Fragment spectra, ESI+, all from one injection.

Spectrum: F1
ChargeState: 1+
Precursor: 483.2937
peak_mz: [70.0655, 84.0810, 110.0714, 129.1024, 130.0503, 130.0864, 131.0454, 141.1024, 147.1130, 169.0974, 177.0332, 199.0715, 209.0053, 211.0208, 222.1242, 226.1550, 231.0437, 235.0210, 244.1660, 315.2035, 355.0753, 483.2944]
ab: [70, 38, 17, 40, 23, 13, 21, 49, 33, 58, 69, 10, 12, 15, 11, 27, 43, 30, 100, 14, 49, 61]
ion: ["C4H8N+", "C5H10N+", "C5H8N3+", "C6H13N2O+", "C5H8NO3+", "C6H12NO2+", "C4H7N2O3+", "C7H13N2O+", "C6H15N2O2+", "C8H13N2O2+", null, "C8H11N2O4+", null, null, "C11H16N3O2+", "C11H20N3O2+", null, null, "C11H22N3O3+", "C14H27N4O4+", null, "C22H39N6O6+ (precursor)"]
Assignment: C22H39N6O6+; most likely C22H38N6O6 as [M+H]+. No structure assigned. Class: Polypeptides. Elutes at 0.3 min.
Structure candidates for C22H38N6O6 [M+H]+, most likely first: 0.22 CC(N)C(=O)N1CCCC1C(=O)NC(C)C(=O)N1CCCC1C(=O)NC(CCCCN)C(=O)O (in silico); 0.78 something else

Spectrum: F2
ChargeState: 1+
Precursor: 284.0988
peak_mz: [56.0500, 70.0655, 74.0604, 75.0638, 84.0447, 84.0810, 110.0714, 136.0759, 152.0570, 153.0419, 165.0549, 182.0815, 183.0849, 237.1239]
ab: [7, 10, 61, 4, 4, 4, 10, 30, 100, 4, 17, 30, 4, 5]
ion: ["C3H6N+", "C4H8N+", "C3H8NO+", null, "C4H6NO+", "C5H10N+", "C5H8N3+", "C8H10NO+", "C5H6N5O+", null, null, null, null, null]
Assignment: C10H14N5O5+; most likely C10H13N5O5 as [M+H]+. No structure assigned. Class: Purine nucleosides. Elutes at 0.4 min.
Structure candidates for C10H13N5O5 [M+H]+, most likely first: 0.12 Guanosine, Nc1nc2c(ncn2C2OC(CO)C(O)C2O)c(=O)[nH]1; 0.03 Crotonoside, Nc1nc(O)nc2c1ncn2C1OC(CO)C(O)C1O; 0.85 something else

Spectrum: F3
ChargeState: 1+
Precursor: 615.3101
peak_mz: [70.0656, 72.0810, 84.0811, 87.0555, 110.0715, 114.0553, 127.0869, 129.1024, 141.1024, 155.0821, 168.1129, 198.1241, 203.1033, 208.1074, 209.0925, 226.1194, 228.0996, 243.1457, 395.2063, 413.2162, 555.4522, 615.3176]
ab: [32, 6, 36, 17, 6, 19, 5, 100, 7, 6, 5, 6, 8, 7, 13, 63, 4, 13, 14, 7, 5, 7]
ion: ["C4H8N+", "C4H10N+", "C5H10N+", "C3H7N2O+", "C5H8N3+", "C5H8NO2+", "C6H11N2O+", "C6H13N2O+", "C7H13N2O+", "C7H11N2O2+", "C8H14N3O+", "C9H16N3O2+", "C8H15N2O4+", null, "C10H13N2O3+", "C10H16N3O3+", "C10H10N7+", "C10H19N4O3+", null, null, null, "C25H43N8O10+ (precursor)"]
Assignment: C25H43N8O10+; most likely C25H42N8O10 as [M+H]+. No structure assigned. Elutes at 0.4 min.

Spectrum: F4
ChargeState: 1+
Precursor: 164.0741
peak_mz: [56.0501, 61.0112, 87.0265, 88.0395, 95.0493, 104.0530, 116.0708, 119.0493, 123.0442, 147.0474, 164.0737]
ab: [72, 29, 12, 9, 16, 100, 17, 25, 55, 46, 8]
ion: ["C3H6N+", "C2H5S+", "C4H7S+ loss of C2H7NO2", "C3H6NO2+ loss of C3H8S", "C6H7O+ loss of H7NOS", "C4H10NS+ loss of C2H4O2", "C5H10NO2+ loss of CH4S", null, null, "C6H11O2S+ loss of NH3", "C6H14NO2S+ (precursor)"]
Assignment: Composition C6H14NO2S+; not identified further. Elutes at 0.5 min.

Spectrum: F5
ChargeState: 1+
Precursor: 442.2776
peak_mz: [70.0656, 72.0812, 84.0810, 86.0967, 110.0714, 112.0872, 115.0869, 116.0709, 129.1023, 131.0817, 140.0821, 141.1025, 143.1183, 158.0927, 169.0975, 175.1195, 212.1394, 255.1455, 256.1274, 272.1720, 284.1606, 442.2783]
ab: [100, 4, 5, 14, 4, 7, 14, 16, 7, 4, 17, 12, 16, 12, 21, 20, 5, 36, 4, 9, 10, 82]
ion: ["C4H8N+", "C4H10N+", "C5H10N+", "C5H12N+", "C5H8N3+", "C5H10N3+", "C5H11N2O+", "C5H10NO2+", "C6H13N2O+", "C5H11N2O2+", "C6H10N3O+", "C7H13N2O+", "C7H15N2O+", "C6H12N3O2+", "C8H13N2O2+", "C6H15N4O2+", "C10H18N3O2+", "C11H19N4O3+", null, "C11H22N5O3+", null, "C19H36N7O5+ (precursor)"]
Assignment: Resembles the [M+H]+ spectrum of a known compound (CCC(C)C(N)C(=O)N1CCCC1C(=O)NC(CCCN=C(N)N)C(=O)O, m/z 385.2558); the precursor differs by +C2H3NO. 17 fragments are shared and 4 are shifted. So [M+H]+ of C19H35N7O5. The link is tentative. Elutes at 0.5 min.

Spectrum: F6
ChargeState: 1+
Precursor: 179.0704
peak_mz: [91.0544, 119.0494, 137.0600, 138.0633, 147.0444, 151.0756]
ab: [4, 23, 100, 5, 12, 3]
ion: [null, "C8H7O+ loss of C2H4O2", "C8H9O2+ loss of C2H2O", null, "C9H7O2+ loss of CH4O", null]
Assignment: Composition C10H11O3+; not identified further. Elutes at 0.6 min.

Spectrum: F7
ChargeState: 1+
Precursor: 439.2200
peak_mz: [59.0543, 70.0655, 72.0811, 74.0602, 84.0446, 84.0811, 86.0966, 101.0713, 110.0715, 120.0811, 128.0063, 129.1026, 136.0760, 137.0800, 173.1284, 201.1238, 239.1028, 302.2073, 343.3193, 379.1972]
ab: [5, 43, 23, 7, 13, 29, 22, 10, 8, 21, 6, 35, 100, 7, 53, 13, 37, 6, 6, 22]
ion: [null, "C4H8N+", "C4H10N+", "C3H8NO+", "C4H6NO+", "C5H10N+", "C5H12N+", "C4H9N2O+", "C5H8N3+", "C8H10N+", null, "C6H13N2O+", "C8H10NO+", null, "C8H17N2O2+", "C9H17N2O3+", "C11H15N2O4+", "C14H28N3O4+", null, "C18H27N4O5+ loss of C2H4O2"]
Assignment: C20H31N4O7+; most likely C20H30N4O7 as [M+H]+. No structure assigned. Class: Polypeptides. Elutes at 0.7 min.
Structure candidates for C20H30N4O7 [M+H]+, most likely first: 0.14 CC(C)CC(N)C(=O)NC(CO)C(=O)NC(Cc1ccc(O)cc1)C(=O)NCC(=O)O (in silico); 0.86 something else

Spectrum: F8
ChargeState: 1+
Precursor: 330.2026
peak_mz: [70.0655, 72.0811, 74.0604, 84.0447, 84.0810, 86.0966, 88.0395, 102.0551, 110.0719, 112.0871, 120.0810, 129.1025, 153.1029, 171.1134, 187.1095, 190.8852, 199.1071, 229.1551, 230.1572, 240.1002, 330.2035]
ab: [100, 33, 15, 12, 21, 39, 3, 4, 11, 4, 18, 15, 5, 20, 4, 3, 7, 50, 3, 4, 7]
ion: ["C4H8N+", "C4H10N+", "C3H8NO+", "C4H6NO+", "C5H10N+", "C5H12N+", null, null, "C5H8N3+", "C5H10N3+", "C8H10N+", "C6H13N2O+", "C8H13N2O+", "C8H15N2O2+", null, null, "C9H15N2O3+", "C11H21N2O3+", null, null, "C15H28N3O5+ (precursor)"]
Assignment: C15H28N3O5+; most likely C15H27N3O5 as [M+H]+. No structure assigned. Elutes at 1.2 min.
Structure candidates for C15H27N3O5 [M+H]+, most likely first: 0.16 Thr-Pro-Ile, CCC(C)C(NC(=O)C1CCCN1C(=O)C(N)C(C)O)C(=O)O; 0.04 Thr-Pro-Leu, CC(C)CC(NC(=O)C1CCCN1C(=O)C(N)C(C)O)C(=O)O; 0.80 something else

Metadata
Organism: Mus musculus
Instrument: Q Exactive
Study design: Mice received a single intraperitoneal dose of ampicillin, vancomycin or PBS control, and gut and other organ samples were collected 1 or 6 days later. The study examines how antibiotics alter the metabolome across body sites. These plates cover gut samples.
Run details: extract: methanol-water (1:1); material: stomach; method: reverse phase C18, positive ESI, Q Exactive
Title: ABX 3D Mouse Plates 1-16
